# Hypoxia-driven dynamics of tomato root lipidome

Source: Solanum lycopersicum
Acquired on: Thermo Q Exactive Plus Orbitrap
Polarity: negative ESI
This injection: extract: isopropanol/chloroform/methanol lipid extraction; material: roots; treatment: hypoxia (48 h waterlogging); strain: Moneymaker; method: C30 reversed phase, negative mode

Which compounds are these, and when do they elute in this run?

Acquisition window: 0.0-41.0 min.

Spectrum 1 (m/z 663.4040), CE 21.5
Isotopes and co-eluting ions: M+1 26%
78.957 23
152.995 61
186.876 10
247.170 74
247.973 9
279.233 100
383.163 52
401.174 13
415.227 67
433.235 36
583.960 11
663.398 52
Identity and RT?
Lipid: PA 16:4_18:2 (C37H61O8P, [M-H]-). It comes off at 9.60 min.
Annotated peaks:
152.995 C3H6O5P-
247.170 C16H23O2-
279.233 C18H31O2-
383.163 C19H28O6P-
401.174 C19H30O7P-
433.235 C21H38O7P-
663.398 C37H60O8P- precursor

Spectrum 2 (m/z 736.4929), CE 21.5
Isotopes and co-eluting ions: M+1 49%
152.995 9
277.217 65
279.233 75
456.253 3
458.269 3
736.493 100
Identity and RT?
Likely formula C41H72NO8P ([M-H]-, ion C41H71NO8P-). Likely class: Glycerophospholipids. Estimated probability 1.00. It comes off at 9.43 min.
Annotated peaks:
152.995 C3H6O5P-
277.217 C18H29O2-
279.233 C18H31O2-
456.253 C23H39NO6P-
736.493 C41H71NO8P- precursor

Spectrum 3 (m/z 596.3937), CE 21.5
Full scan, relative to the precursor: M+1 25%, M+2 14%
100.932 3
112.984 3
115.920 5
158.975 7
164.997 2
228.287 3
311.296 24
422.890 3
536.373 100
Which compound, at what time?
lysophosphatidylcholine; LPC 20:0; C28H58NO7P; [M+HCOO]-. Branching and the place of the chain on the backbone are not determined. It comes off at 7.13 min.
Annotated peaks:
311.296 C20H39O2-
536.373 C27H55NO7P-

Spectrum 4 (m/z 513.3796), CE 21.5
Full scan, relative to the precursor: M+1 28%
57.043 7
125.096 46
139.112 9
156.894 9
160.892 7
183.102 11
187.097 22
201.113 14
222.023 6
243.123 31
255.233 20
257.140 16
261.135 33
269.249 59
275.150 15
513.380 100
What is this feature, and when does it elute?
Ion formula probably C29H53O7-. It comes off at 7.68 min.
Annotated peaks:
139.112 C9H15O-
183.102 C10H15O3-
187.097 C9H15O4-
201.113 C10H17O4-
243.123 C12H19O5-
255.233 C16H31O2-
257.140 C13H21O5-
261.135 C12H21O6-
269.249 C17H33O2-
275.150 C13H23O6-
513.380 C29H53O7- precursor

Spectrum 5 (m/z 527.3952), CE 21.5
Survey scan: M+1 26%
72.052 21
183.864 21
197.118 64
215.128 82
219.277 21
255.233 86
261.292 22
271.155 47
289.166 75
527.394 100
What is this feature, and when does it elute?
Composition C30H55O7-; not identified further. Likely class: Glycerolipids. Estimated probability 1.00. It comes off at 8.38 min.
Annotated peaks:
197.118 C11H17O3-
215.128 C11H19O4-
255.233 C16H31O2-
271.155 C14H23O5-
289.166 C14H25O6-
527.394 C30H55O7- precursor

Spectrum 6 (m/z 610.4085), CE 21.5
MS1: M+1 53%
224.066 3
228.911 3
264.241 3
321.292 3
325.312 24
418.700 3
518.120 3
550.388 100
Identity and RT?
[M+HCOO]- of LPC 21:0, C29H60NO7P (rule-based lipid annotation). It comes off at 8.14 min.
Annotated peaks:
325.312 C21H41O2-
550.388 C28H57NO7P-

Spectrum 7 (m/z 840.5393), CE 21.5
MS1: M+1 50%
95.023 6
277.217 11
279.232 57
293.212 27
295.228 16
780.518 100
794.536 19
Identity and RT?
Composition C45H79NO11P-; not identified further. Likely class: Glycerophospholipids. Estimated probability 0.99. It comes off at 8.48 min.
Annotated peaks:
277.217 C18H29O2-
279.232 C18H31O2-
293.212 C18H29O3-
295.228 C18H31O3-
780.518 C43H75NO9P-
794.536 C44H77NO9P-

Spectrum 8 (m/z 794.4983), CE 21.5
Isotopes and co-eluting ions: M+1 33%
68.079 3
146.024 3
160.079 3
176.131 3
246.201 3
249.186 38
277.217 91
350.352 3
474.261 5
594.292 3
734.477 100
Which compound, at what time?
Level 3: PC 16:3_18:3 | C42H72NO8P | [M+HCOO]-. It comes off at 8.78 min.
Annotated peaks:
249.186 C16H25O2-
277.217 C18H29O2-
474.261 C23H41NO7P-
734.477 C41H69NO8P-

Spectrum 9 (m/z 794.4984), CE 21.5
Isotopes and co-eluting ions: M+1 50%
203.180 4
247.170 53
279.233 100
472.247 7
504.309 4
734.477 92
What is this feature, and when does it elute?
Fragments are those of a phosphatidylcholine. Mass fits PC 16:4_18:2, C42H72NO8P, as [M+HCOO]-. It comes off at 9.40 min.
Annotated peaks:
203.180 C15H23-
247.170 C16H23O2-
279.233 C18H31O2-
472.247 C23H39NO7P-
734.477 C41H69NO8P-

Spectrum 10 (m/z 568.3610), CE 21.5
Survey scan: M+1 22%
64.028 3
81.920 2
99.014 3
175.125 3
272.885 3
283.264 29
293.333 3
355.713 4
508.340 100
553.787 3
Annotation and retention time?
Lipid: LPC 18:0 (C26H54NO7P, [M+HCOO]-). It comes off at 4.79 min.
Annotated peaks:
283.264 C18H35O2-
508.340 C25H51NO7P-

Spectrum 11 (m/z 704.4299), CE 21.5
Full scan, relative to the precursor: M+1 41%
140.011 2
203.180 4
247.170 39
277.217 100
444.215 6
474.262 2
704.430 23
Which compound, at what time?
Fragments are those of a phosphatidylethanolamine. Mass fits PE 16:4_18:3, C39H64NO8P, as [M-H]-. Chain lengths come from the fragments; sn-positions and double-bond positions are open. It comes off at 8.68 min.
Annotated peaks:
203.180 C15H23-
247.170 C16H23O2-
277.217 C18H29O2-
444.215 C21H35NO7P-
704.430 C39H63NO8P- precursor

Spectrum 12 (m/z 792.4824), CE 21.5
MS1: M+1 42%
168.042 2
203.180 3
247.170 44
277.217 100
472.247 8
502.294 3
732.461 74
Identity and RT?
Level 3: PC 16:4_18:3 | C42H70NO8P | [M+HCOO]-. It comes off at 8.33 min.
Annotated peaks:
247.170 C16H23O2-
277.217 C18H29O2-
472.247 C23H39NO7P-
732.461 C41H67NO8P-

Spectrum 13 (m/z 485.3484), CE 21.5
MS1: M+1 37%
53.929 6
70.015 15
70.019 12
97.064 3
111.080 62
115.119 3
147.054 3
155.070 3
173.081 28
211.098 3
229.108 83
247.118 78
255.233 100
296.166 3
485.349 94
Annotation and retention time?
Composition C27H49O7-; not identified further. Likely class: Glycerolipids. Estimated probability 0.99. It comes off at 6.66 min.
Annotated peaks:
229.108 C11H17O5-
247.118 C11H19O6-
255.233 C16H31O2-
485.349 C27H49O7- precursor

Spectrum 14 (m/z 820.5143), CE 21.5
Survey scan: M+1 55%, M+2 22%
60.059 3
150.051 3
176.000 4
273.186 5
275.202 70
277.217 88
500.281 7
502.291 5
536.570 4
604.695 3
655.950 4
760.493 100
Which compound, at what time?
phosphatidylcholine; PC 18:3_18:4; C44H74NO8P; [M+HCOO]-. It comes off at 9.41 min.
Annotated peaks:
273.186 C18H25O2-
275.202 C18H27O2-
277.217 C18H29O2-
760.493 C43H71NO8P-

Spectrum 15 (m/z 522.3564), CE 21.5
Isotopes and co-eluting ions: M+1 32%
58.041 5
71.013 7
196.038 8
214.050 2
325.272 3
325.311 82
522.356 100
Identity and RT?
Fragments are those of a lysophosphatidylethanolamine. Mass fits LPE 21:0, C26H54NO7P, as [M-H]-. The spectrum gives chain length, not branching or attachment site. It comes off at 8.34 min.
Annotated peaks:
71.013 C3H3O2-
196.038 C5H11NO5P-
325.311 C21H41O2-
522.356 C26H53NO7P- precursor

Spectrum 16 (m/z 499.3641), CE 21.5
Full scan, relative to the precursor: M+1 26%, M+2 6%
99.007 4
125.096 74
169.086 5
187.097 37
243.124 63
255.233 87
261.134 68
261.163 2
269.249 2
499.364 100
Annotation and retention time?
Composition C28H51O7-; not identified further. Likely class: Glycerolipids. Estimated probability 1.00. It comes off at 7.11 min.
Annotated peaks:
187.097 C9H15O4-
243.124 C12H19O5-
255.233 C16H31O2-
261.134 C12H21O6-
499.364 C28H51O7- precursor

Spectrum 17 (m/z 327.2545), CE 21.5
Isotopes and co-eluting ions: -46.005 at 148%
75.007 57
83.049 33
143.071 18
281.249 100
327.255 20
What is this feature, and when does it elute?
Composition C19H35O4-; not identified further. Likely class: Fatty Acyls. Estimated probability 1.00. It comes off at 6.96 min.
Annotated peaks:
143.071 C7H11O3-
281.249 C18H33O2-
327.255 C19H35O4- precursor

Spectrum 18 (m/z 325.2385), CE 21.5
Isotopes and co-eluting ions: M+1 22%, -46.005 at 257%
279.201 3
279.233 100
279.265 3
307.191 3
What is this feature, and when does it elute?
Composition C19H33O4-; not identified further. Estimated probability 0.99. It comes off at 5.53 min.
Annotated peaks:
279.233 C18H31O2-
